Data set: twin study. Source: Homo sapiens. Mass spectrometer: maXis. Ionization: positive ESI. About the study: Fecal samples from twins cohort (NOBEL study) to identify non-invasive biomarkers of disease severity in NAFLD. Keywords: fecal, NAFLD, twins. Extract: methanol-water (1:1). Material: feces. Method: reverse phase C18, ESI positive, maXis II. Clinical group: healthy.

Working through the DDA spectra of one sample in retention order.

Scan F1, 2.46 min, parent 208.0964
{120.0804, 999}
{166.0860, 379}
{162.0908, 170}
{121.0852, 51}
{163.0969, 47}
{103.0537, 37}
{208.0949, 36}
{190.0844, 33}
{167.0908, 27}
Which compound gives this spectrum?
Neutral formula C11H13NO3 ([M+H]+); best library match N-acetylphenylalanine, SMILES CC(=O)NC(Cc1ccccc1)C(=O)O. (Organic acids and derivatives > Carboxylic acids and derivatives)

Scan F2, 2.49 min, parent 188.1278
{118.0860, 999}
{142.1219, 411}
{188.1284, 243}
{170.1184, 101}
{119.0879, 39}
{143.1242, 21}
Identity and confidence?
Ion C9H18NO3+, likely [M+H]+ of C9H17NO3; structure open. Class: Carboxylic acids and derivatives.

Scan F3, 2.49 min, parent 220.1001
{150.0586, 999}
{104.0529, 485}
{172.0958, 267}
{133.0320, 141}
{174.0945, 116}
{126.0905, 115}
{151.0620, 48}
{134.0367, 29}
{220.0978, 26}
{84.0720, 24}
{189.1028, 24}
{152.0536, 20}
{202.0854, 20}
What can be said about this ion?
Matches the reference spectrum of Met-C4:0. Formula C9H17NO3S, ion [M+H]+, structure CCCC(=O)NC(CCSC)C(=O)O. Regioisomers cannot be ruled out by MS2.

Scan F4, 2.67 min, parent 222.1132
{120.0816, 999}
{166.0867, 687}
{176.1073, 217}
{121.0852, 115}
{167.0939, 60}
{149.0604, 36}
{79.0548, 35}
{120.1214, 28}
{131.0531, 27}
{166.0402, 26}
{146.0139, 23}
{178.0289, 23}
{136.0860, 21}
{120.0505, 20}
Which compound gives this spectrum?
[M+H]+ of C12H15NO3; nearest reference CCC(=O)NC(Cc1ccccc1)C(=O)O, or a close isomer.

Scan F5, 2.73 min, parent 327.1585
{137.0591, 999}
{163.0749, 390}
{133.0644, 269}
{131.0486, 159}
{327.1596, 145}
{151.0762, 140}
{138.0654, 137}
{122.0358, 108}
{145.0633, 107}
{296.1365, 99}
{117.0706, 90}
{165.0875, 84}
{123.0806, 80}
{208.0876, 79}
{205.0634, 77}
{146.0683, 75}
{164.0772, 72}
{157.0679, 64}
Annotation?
Ion formula C20H23O4+; adduct and structure open.

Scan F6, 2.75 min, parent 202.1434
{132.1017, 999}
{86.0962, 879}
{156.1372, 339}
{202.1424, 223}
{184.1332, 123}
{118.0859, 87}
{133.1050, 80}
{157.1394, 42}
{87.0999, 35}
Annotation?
Ion formula C10H20NO3+; adduct and structure open. Class: Carboxylic acids and derivatives.

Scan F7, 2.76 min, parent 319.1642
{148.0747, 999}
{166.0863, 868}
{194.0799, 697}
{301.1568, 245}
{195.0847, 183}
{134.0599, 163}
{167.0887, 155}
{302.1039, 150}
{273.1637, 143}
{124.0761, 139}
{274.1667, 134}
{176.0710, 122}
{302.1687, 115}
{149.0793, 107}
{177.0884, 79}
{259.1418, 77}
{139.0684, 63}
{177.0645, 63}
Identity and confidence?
Ion C17H23N2O4+, likely [M+H]+ of C17H22N2O4; structure open.

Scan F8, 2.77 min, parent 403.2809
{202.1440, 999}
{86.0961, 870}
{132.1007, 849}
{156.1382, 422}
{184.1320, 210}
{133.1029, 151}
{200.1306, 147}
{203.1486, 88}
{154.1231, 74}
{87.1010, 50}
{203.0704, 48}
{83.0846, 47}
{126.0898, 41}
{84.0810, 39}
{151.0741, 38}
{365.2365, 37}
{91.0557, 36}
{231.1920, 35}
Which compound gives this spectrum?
Ion formula C20H39N2O6+; adduct and structure open. Class: Carboxylic acids and derivatives.

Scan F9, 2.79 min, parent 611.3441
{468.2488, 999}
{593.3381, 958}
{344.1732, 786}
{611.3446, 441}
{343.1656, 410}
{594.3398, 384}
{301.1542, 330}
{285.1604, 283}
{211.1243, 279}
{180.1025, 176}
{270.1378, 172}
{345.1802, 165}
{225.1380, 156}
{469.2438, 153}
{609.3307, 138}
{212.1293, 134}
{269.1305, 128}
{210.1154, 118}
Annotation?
Ion C33H47N4O7+, likely [M+H]+ of C33H46N4O7; structure open. Class: Tetrapyrroles and derivatives.

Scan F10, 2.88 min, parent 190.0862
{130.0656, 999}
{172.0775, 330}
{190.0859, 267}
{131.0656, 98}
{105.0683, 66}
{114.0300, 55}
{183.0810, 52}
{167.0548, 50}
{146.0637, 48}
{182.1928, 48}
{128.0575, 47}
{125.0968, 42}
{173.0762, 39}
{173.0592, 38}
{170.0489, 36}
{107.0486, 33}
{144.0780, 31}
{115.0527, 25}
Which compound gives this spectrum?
Ion C11H12NO2+, likely [M+H]+ of C11H11NO2; structure open.
Possible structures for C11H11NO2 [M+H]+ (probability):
- Indole-3-propionic acid, O=C(O)CCc1c[nH]c2ccccc12 (0.33)
- other (0.67)

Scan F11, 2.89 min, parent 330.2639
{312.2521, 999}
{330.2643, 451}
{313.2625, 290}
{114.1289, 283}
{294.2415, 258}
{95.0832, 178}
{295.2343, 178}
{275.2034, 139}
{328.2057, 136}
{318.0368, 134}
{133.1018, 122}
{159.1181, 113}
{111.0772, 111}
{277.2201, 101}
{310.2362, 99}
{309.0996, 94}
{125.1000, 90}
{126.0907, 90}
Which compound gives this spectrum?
Ion formula C18H36NO4+; adduct and structure open.

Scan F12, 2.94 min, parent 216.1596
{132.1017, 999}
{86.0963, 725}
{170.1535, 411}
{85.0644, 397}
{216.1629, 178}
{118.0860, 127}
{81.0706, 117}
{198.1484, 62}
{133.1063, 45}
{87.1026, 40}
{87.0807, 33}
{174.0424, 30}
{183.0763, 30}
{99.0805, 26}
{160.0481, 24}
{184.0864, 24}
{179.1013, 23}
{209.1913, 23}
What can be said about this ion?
Ion C11H22NO3+, likely [M+H]+ of C11H21NO3; structure open. Class: Carboxylic acids and derivatives.
Possible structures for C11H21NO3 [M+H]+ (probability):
- 4-methyl-2-(3-methylbutanoylamino)pentanoic acid, CC(C)CC(=O)NC(CC(C)C)C(=O)O (in silico) (0.05)
- 4-methyl-2-(2-methylbutanoylamino)pentanoic acid, CCC(C)C(=O)NC(CC(C)C)C(=O)O (0.05)
- other (0.90)

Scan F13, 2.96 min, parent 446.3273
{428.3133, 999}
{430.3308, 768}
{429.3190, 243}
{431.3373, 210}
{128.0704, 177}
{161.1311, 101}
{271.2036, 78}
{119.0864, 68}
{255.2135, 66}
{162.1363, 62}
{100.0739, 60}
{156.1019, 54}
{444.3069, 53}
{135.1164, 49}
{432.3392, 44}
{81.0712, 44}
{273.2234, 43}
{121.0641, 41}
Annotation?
Ion formula C27H44NO4+; adduct and structure open. Class: Steroids and steroid derivatives.

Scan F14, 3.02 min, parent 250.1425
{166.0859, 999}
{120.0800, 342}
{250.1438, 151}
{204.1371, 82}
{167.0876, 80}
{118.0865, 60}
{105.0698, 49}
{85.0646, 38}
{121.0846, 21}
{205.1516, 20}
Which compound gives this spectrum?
Ion formula C14H20NO3+; adduct and structure open. Class: Carboxylic acids and derivatives.

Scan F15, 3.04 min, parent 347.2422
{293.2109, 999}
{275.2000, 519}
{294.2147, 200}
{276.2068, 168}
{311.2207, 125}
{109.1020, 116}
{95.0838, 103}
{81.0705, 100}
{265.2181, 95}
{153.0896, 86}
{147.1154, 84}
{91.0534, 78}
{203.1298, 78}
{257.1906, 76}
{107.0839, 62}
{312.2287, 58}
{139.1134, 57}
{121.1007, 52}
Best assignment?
Ion C18H35O6+, likely [M+H]+ of C18H34O6; structure open.
Possible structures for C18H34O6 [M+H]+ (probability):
- Phloionic acid, O=C(O)CCCCCCCC(O)C(O)CCCCCCCC(=O)O (0.45)
- other (0.55)

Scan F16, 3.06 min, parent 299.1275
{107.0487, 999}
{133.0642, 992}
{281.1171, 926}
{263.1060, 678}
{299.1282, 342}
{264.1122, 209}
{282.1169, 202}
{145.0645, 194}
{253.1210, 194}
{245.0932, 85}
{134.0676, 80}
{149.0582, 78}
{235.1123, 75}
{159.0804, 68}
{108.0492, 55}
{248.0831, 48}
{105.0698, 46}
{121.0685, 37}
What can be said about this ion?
Putatively Enterolactone (C18H18O4, [M+H]+): c1(CC2COC(=O)C2Cc2cccc(O)c2)cccc(O)c1. Belongs to Lignans, neolignans and related compounds > Furanoid lignans.

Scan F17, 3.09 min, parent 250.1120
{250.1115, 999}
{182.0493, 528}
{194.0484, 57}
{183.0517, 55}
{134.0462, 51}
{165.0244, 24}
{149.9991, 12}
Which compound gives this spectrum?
Ion C11H16N5S+, likely [M+H]+ of C11H15N5S; structure open. Class: Imidazopyrimidines.
Possible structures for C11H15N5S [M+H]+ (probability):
- N-(3-methylbut-2-enyl)-2-methylsulfanyl-7H-purin-6-amine, CSc1nc(NCC=C(C)C)c2[nH]cnc2n1 (0.34)
- other (0.66)

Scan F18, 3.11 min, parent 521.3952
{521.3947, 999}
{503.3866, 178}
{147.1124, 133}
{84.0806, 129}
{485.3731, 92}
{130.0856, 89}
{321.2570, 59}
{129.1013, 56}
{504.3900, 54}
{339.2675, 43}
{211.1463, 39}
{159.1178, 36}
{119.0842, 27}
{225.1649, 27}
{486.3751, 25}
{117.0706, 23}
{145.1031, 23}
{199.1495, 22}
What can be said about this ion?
Ion C30H53N2O5+, likely [M+H]+ of C30H52N2O5; structure open. Class: Steroids and steroid derivatives.

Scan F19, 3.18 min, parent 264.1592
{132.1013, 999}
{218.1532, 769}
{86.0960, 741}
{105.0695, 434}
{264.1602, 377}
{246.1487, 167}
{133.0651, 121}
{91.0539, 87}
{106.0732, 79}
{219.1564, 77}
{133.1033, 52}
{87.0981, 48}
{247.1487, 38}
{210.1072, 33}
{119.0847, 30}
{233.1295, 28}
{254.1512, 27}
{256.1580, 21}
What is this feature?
Ion C15H22NO3+, likely [M+H]+ of C15H21NO3; structure open. Class: Carboxylic acids and derivatives.

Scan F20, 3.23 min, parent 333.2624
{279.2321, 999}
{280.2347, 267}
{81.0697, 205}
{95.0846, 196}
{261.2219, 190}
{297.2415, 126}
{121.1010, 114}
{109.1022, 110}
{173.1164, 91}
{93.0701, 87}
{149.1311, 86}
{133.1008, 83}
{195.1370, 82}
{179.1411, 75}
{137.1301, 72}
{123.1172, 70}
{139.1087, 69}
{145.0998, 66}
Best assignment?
Ion C18H37O5+, likely [M+H]+ of C18H36O5; structure open. Class: Fatty Acyls.
